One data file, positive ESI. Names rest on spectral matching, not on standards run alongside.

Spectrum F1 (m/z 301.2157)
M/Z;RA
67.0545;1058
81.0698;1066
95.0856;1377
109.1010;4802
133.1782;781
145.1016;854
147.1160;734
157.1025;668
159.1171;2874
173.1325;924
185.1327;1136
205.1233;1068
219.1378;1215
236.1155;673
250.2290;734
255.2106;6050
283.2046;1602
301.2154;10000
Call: The ion is C20H29O2+. Elutes at 6.1 min.

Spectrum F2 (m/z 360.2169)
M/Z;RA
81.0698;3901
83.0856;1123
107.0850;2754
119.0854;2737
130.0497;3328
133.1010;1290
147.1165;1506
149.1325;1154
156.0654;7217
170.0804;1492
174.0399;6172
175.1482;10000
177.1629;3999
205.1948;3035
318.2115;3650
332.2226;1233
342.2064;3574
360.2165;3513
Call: The ion is C21H30NO4+. Elutes at 6.5 min.

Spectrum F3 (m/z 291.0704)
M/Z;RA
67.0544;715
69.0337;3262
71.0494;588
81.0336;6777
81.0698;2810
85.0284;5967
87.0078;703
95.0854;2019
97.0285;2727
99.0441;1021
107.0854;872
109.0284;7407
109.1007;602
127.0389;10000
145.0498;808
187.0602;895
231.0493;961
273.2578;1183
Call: Fragments: 127.0389 C6H7O3+, 109.0284 C6H5O2+, 85.0284 C4H5O2+, 81.0336 C5H5O+. The ion is C11H15O9+. Elutes at 6.8 min.

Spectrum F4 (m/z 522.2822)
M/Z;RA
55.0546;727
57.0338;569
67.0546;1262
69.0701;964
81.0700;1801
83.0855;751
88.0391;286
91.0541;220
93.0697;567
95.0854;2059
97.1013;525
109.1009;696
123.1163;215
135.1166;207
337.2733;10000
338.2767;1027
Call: The ion is C24H45NO9P+. Class: Glycerophospholipids. Elutes at 5.8 min.

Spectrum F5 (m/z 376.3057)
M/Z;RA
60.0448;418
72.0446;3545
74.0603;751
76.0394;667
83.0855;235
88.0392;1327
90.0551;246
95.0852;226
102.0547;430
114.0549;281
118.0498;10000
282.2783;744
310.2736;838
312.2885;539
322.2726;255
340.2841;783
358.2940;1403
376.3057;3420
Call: C20H42NO5+; most likely C20H41NO5 as [M+H]+. No structure assigned. Class: Carboxylic acids and derivatives. Elutes at 5.8 min.
Ranked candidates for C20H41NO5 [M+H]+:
- CCCCCCCCCCCCCCC(O)C(O)C(CO)NCC(=O)O (in silico), p=0.19
- none of these, p=0.81

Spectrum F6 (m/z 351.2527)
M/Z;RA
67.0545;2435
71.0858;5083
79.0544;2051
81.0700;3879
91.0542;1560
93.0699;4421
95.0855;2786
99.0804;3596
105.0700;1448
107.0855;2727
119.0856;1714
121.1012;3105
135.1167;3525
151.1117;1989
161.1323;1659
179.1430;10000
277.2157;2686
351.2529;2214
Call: Fragments: 179.1430 C12H19O+, 93.0699 C7H9+, 71.0858 C5H11+. The ion is C21H35O4+. Elutes at 6.0 min.

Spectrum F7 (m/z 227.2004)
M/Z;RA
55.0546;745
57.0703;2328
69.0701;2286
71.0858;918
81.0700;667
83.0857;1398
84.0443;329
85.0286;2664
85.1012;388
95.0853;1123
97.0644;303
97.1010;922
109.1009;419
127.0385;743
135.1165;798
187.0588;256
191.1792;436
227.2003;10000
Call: Main product ions: 85.0286 C4H5O2+, 69.0701 C5H9+, 57.0703 C4H9+. The ion is C14H27O2+. Class: Fatty Acyls. Elutes at 6.8 min.

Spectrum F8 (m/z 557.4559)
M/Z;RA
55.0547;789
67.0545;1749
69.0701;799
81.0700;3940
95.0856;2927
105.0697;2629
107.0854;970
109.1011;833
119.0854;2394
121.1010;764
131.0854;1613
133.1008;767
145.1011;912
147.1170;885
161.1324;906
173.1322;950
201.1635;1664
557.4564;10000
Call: Fragment formulas: 95.0856 C7H11+, 81.0700 C6H9+. The ion is C36H61O4+. Elutes at 6.4 min.

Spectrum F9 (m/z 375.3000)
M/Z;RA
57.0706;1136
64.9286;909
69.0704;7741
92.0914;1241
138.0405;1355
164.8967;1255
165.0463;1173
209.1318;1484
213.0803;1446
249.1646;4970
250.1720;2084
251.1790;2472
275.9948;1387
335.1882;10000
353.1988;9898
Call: Unknown. Elutes at 6.9 min.

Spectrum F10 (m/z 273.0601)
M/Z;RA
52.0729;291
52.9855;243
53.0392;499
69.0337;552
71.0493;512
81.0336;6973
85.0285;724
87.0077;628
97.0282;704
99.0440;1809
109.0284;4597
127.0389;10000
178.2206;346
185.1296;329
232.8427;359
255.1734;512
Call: Fragments: 127.0389 C6H7O3+, 109.0284 C6H5O2+, 81.0336 C5H5O+. Tentative composition C11H13O8+. Elutes at 6.8 min.

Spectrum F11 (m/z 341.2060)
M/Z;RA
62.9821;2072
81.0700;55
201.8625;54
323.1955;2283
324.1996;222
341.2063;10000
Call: No annotation. Elutes at 6.4 min.

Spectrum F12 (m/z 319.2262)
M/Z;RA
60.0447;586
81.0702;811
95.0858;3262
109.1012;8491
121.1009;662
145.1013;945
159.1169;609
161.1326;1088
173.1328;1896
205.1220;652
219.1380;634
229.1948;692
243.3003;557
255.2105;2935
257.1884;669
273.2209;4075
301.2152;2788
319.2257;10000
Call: Fragments: 301.2152 C20H29O2+, 273.2209 C19H29O+, 255.2105 C19H27+, 173.1328 C13H17+, 109.1012 C8H13+, 95.0858 C7H11+. The ion is C20H31O3+. Elutes at 6.1 min.

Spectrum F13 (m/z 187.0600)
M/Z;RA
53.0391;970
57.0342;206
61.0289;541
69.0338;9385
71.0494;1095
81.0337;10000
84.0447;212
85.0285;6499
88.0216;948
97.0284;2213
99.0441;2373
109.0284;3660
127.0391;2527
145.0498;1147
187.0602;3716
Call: The ion is C8H11O5+. Elutes at 7.1 min.

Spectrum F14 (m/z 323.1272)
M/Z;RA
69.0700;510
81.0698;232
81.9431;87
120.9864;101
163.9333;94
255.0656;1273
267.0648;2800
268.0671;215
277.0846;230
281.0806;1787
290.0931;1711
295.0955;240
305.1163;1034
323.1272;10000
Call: The ion is best explained as C20H19O4+. Elutes at 6.7 min.

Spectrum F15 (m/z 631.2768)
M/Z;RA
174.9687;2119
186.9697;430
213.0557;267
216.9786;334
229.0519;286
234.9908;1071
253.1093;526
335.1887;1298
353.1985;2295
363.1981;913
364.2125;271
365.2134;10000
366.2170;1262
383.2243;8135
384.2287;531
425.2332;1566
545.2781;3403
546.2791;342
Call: No confident match or formula. Elutes at 6.8 min.

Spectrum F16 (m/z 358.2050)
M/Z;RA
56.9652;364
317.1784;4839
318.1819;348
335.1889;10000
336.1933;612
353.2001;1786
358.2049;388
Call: No annotation. Elutes at 6.3 min.

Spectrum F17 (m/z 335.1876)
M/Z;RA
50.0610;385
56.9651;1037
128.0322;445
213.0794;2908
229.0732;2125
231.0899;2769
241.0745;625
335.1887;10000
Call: No confident match or formula. Elutes at 6.9 min.

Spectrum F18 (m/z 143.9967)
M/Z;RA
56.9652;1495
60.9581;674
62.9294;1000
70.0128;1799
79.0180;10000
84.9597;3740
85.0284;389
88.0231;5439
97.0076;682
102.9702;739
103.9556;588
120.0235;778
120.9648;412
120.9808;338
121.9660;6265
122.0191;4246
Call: Not annotated. Elutes at 6.2 min.

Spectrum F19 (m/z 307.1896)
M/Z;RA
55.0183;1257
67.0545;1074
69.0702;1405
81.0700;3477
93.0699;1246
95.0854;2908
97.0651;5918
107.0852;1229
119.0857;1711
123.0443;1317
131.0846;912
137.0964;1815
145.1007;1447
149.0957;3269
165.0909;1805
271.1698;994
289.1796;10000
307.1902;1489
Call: The ion is C18H27O4+. Elutes at 6.0 min.

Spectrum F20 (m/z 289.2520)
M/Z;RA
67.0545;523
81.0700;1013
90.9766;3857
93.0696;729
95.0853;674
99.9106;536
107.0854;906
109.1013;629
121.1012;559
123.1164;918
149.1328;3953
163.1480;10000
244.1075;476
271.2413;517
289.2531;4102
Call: The ion is C20H33O+. Elutes at 7.0 min.
Ranked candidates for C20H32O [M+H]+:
- Desoxymethyltestosterone, CC12CC=CCC1CCC1C2CCC2(C)C1CCC2(C)O, p=0.04
- CC12CC3CC(C)(C1)CC(CC1(O)C4CCCCC41)(C3)C2, p=0.04
- 1-cyclohexyl-2-(3,5-dimethyl-1-adamantyl)ethanone, CC12CC3CC(C)(C1)CC(CC(=O)C1CCCCC1)(C3)C2, p=0.04
- 1-cyclopentyl-3-(3,5-dimethyl-1-adamantyl)propan-2-one, CC12CC3CC(C)(C1)CC(CC(=O)CC1CCCC1)(C3)C2, p=0.03
- none of these, p=0.85

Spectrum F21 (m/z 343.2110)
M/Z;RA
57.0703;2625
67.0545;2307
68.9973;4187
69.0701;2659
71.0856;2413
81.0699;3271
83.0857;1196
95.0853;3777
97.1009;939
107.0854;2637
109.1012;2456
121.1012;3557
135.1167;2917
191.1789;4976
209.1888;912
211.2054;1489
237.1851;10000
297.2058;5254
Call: The ion is C18H31O6+. Elutes at 6.0 min.

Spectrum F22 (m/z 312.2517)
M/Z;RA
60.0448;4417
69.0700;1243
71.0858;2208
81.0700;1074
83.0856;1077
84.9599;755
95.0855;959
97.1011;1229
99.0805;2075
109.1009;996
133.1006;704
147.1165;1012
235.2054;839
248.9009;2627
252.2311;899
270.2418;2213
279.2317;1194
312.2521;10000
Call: The ion is C18H34NO3+. Elutes at 6.5 min.

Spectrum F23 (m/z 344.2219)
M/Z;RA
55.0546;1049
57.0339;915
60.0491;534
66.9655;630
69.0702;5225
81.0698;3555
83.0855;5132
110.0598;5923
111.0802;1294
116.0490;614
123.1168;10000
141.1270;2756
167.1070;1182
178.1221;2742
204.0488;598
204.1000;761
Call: Assigned ions: 123.1168 C9H15+, 110.0598 C6H8NO+, 83.0855 C6H11+, 69.0702 C5H9+. Tentative composition C21H30NO3+. Elutes at 6.5 min.

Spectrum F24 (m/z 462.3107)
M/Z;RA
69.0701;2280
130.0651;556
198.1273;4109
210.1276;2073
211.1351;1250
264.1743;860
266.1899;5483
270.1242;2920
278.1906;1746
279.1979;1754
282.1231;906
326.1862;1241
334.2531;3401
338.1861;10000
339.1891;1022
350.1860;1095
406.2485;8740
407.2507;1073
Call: Losses: C4H8 (butene) to 406.2485. Tentative: echinulin (C29H39N3O2, [M+H]+), C=CC(C)(C)c1[nH]c2c(CC=C(C)C)cc(CC=C(C)C)cc2c1CC1NC(=O)C(C)NC1=O, or a close isomer. Elutes at 6.7 min.

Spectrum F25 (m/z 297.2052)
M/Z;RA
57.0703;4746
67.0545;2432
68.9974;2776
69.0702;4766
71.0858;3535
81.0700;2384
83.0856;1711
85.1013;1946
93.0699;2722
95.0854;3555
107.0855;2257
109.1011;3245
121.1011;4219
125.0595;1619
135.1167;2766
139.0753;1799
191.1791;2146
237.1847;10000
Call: Assigned ions: 237.1847 C15H25O2+, 69.0702 C5H9+. Tentative composition C17H29O4+. Possibly an in-source product of F21. Elutes at 5.9 min.

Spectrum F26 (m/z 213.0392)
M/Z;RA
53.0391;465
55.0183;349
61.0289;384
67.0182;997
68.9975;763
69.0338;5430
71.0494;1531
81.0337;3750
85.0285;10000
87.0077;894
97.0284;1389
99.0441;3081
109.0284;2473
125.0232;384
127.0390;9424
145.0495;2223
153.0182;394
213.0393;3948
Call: The ion is C9H9O6+. Elutes at 7.1 min.

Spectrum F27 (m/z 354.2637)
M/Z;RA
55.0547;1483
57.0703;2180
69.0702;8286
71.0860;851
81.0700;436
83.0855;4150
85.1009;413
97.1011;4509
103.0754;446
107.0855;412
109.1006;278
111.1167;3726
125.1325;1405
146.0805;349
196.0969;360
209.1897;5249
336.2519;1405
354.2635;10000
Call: The ion is C20H36NO4+. Elutes at 6.2 min.

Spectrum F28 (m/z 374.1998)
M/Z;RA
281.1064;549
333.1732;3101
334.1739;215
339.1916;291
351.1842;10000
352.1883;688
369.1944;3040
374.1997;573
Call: Unknown. Elutes at 6.3 min.

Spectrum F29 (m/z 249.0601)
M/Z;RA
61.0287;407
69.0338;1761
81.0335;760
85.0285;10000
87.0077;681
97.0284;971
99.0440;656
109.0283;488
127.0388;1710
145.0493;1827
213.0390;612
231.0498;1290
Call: The ion is C9H13O8+. Elutes at 6.8 min.

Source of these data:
Source given for the study: C57BL/6N
Mass spectrometer: Q Exactive
Preparation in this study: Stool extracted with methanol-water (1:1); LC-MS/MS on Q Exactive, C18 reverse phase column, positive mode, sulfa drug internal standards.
Extract: methanol-water (1:1)
Material: rodent bedding
Latitude and longitude as deposited: 42.06 N, 87.67 W
Method: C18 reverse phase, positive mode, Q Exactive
Time: necropsy
Dataset: ONR Primary - Stool
MassIVE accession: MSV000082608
